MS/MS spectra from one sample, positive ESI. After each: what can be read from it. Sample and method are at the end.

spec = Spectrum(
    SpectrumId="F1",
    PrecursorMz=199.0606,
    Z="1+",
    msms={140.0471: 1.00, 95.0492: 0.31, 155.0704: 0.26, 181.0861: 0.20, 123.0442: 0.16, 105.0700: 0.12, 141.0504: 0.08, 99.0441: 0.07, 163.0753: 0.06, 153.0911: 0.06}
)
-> Formula C9H10O5, ion [M+H]+. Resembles Syringic acid (COc1cc(C(=O)O)cc(OC)c1O) but not peak for peak; possibly an isomer. Class: Benzene and substituted derivatives. tR 137 s.

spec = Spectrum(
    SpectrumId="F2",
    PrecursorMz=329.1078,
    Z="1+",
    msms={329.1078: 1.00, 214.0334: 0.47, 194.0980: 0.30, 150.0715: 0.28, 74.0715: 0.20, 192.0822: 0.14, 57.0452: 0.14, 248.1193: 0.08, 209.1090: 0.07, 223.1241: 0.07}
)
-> Main product ions: 214.0334 C9H9FNO2S+, 194.0980 C11H13FNO+. C13H18FN4O3S+; most likely C13H17FN4O3S as [M+H]+. No structure assigned. Confidence 0.96. tR 137 s.
Possible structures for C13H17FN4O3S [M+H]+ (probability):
CC(=O)Nc1ccc(F)c(C2(C)CS(=O)(=O)N(C)C(N)=N2)c1 (in silico): 19%
not listed: 81%

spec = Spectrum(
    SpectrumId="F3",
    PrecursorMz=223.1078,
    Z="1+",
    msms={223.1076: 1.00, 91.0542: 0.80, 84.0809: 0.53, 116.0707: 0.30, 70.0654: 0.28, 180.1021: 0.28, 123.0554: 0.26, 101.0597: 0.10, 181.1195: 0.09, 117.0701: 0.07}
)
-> Fragment formulas: 116.0707 C5H10NO2+, 91.0542 C7H7+, 84.0809 C5H10N+. Ion formula C11H15N2O3+; adduct and structure open. Confidence 0.99. tR 122 s.

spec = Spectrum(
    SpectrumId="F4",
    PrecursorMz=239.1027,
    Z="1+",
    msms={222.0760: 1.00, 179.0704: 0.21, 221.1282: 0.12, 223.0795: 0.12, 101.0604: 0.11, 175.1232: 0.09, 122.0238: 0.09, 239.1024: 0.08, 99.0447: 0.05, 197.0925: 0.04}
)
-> Fragments: 222.0760 C11H12NO4+, 179.0704 C10H11O3+. Ion formula C11H15N2O4+; adduct and structure open. Confidence 0.97. tR 139 s.

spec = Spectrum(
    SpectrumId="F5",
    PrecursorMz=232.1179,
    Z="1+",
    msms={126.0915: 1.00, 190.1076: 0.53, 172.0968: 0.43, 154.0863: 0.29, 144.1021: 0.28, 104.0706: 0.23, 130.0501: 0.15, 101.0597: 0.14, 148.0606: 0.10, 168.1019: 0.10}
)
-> Ion formula C10H18NO5+; adduct and structure open. Likely class: Carboxylic acids and derivatives. Confidence 1.00. tR 120 s.

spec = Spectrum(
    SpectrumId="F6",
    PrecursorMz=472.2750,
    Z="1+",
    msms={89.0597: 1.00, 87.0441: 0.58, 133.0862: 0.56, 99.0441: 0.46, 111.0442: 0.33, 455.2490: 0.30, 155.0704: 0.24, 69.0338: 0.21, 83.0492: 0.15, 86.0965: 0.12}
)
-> Assigned ions: 455.2490 C20H39O11+, 133.0862 C6H13O3+, 111.0442 C6H7O2+, 99.0441 C5H7O2+, 89.0597 C4H9O2+, 87.0441 C4H7O2+. Ion formula C20H42NO11+; adduct and structure open. Confidence 0.97. tR 150 s.

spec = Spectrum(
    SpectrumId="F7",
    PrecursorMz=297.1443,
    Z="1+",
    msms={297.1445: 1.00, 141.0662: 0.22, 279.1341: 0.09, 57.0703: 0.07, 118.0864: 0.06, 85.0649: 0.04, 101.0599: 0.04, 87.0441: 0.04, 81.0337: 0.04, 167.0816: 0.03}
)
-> Fragment formulas: 279.1341 C14H19N2O4+, 141.0662 C6H9N2O2+, 57.0703 C4H9+. Ion formula C14H21N2O5+; adduct and structure open. Confidence 0.98. tR 110 s.

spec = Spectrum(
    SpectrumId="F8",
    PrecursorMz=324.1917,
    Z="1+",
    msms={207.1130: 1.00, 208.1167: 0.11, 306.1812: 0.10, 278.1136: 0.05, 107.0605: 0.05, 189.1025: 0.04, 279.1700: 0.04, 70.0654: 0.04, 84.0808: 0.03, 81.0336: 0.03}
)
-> Assigned ions: 306.1812 C16H24N3O3+, 207.1130 C11H15N2O2+. Ion formula probably C16H26N3O4+. Confidence 0.79. tR 109 s.

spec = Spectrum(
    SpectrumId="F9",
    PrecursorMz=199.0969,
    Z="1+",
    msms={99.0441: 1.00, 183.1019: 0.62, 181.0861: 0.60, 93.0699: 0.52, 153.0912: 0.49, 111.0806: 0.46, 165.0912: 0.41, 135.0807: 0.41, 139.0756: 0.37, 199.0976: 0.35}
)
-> Fragment formulas: 181.0861 C10H13O3+, 153.0912 C9H13O2+, 99.0441 C5H7O2+, 93.0699 C7H9+. C10H15O4+; most likely C10H14O4 as [M+H]+. No structure assigned. Confidence 0.92. tR 118 s.

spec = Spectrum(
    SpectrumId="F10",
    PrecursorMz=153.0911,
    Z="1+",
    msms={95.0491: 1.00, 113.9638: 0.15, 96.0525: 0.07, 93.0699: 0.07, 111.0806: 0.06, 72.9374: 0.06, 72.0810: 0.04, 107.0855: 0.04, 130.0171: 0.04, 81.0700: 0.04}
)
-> C9H13O2+; most likely C9H12O2 as [M+H]+. No structure assigned. Confidence 0.90. tR 125 s.

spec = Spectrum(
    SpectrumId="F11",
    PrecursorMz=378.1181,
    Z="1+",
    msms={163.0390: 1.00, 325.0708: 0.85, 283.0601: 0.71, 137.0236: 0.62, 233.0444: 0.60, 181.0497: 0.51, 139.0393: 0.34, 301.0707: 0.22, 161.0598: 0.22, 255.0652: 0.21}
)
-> Ion formula C18H20NO8+; adduct and structure open. Confidence 0.99. tR 134 s.

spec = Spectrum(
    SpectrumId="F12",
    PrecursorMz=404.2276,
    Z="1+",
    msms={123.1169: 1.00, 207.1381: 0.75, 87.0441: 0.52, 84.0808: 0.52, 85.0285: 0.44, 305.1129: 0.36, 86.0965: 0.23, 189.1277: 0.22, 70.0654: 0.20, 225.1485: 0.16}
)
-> Main product ions: 207.1381 C13H19O2+, 123.1169 C9H15+, 87.0441 C4H7O2+. Ion formula C19H34NO8+; adduct and structure open. Likely class: Prenol lipids. Confidence 0.99. tR 142 s.

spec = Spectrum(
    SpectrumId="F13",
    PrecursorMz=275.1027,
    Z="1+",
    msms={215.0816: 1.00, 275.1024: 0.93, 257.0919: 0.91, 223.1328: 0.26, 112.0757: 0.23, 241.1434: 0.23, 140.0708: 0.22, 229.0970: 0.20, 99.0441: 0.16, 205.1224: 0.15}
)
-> C14H15N2O4+; most likely C14H14N2O4 as [M+H]+. No structure assigned. Confidence 0.76. tR 147 s.

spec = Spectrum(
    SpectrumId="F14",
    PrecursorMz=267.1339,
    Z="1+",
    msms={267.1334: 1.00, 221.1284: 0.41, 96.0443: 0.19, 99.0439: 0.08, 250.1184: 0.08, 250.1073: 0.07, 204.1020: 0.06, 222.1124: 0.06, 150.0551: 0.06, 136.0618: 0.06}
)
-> Assigned ions: 221.1284 C12H17N2O2+, 99.0439 C5H7O2+, 96.0443 C5H6NO+. Ion formula C13H19N2O4+; adduct and structure open. Confidence 0.98. tR 109 s.

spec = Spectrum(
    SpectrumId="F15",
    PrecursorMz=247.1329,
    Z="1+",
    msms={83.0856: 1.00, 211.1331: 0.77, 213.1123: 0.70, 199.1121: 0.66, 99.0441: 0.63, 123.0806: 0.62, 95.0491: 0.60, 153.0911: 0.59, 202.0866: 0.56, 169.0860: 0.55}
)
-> Fragments: 199.1121 C14H15O+, 153.0911 C9H13O2+, 123.0806 C8H11O+, 99.0441 C5H7O2+, 95.0491 C6H7O+, 83.0856 C6H11+. Ion formula C15H19O3+; adduct and structure open. Confidence 0.99. tR 150 s.

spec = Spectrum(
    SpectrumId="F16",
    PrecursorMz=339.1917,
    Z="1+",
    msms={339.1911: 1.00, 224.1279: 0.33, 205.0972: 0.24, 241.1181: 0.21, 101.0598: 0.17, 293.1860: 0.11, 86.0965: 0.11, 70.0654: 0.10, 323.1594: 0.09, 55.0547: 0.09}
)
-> Ion formula probably C17H27N2O5+. Confidence 0.85. tR 131 s.

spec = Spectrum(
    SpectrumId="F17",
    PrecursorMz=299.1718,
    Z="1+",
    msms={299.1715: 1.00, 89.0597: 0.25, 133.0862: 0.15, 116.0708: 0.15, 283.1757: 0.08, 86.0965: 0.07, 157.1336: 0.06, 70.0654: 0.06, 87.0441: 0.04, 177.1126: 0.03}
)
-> Peaks explained: 133.0862 C6H13O3+, 116.0708 C5H10NO2+, 89.0597 C4H9O2+, 86.0965 C5H12N+. C13H23N4O4+ fits the precursor and fragments; [M+H]+ of C13H22N4O4. Structure not assigned. tR 123 s.

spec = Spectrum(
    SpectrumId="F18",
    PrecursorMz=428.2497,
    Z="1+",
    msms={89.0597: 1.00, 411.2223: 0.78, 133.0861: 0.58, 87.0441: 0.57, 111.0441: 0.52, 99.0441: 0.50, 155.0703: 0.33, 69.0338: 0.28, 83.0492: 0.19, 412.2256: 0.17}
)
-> C18H38NO10+; most likely C18H34O10 as [M+NH4]+. No structure assigned. Confidence 0.96. tR 142 s.

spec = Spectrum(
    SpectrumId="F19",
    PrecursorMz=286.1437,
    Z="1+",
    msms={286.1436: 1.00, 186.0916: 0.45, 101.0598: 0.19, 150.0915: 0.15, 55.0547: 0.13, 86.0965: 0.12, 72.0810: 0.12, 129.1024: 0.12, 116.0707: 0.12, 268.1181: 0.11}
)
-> Ion formula C17H20NO3+; adduct and structure open. Confidence 1.00. tR 135 s.

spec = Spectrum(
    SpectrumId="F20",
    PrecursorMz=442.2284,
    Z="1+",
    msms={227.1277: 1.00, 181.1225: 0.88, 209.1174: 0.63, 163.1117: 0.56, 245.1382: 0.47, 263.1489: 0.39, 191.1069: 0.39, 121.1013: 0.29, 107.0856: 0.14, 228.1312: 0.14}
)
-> Fragment formulas: 227.1277 C12H19O4+, 209.1174 C12H17O3+, 181.1225 C11H17O2+. C18H36NO11+; most likely C18H32O11 as [M+NH4]+. No structure assigned. Confidence 0.99. tR 152 s.
